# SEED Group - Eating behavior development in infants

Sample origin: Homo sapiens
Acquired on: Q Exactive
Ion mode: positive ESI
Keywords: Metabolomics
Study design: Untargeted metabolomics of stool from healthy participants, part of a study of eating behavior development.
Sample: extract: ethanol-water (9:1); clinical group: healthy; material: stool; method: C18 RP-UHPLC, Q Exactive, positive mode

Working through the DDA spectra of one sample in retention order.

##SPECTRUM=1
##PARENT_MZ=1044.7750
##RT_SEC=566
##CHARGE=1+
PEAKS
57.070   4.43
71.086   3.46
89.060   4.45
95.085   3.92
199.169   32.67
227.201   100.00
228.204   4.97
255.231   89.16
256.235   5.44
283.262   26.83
Unassigned.

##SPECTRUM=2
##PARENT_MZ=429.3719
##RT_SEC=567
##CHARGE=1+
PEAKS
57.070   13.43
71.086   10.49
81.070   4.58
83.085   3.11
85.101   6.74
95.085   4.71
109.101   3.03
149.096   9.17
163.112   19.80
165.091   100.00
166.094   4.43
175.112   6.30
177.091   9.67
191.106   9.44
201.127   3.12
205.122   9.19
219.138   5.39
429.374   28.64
Assigned ions: 165.091 C10H13O2+, 163.112 C11H15O+. The ion is C29H49O2+. Class: Prenol lipids. (p = 0.99)

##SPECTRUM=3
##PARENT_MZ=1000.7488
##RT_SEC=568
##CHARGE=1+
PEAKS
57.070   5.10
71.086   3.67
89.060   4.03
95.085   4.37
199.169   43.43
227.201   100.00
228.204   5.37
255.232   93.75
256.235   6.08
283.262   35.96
No annotation.

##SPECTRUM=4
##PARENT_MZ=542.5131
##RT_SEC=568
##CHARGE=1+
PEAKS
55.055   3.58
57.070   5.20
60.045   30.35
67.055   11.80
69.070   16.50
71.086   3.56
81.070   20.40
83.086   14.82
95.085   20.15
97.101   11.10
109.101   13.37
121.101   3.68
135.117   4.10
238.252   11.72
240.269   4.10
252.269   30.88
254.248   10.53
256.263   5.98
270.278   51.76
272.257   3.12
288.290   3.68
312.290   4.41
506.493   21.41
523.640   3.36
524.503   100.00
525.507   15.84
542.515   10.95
Assigned ions: 524.503 C33H66NO3+, 270.278 C17H36NO+, 252.269 C17H34N+. C33H68NO4+; most likely C33H67NO4 as [M+H]+. No structure assigned. Class: Sphingolipids. (p = 0.97)

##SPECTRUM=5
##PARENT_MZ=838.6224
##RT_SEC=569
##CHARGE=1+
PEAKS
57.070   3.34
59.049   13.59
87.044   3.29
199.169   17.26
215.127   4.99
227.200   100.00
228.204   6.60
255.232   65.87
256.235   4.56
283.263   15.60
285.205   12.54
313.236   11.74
No annotation.

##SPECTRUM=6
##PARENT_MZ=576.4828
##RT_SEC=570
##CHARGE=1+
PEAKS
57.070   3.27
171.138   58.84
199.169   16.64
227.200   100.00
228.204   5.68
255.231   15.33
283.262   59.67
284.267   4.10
Fragment formulas: 283.262 C18H35O2+, 227.200 C14H27O2+, 199.169 C12H23O2+, 171.138 C10H19O2+. Tentative composition C32H66NO7+. (p = 0.78)
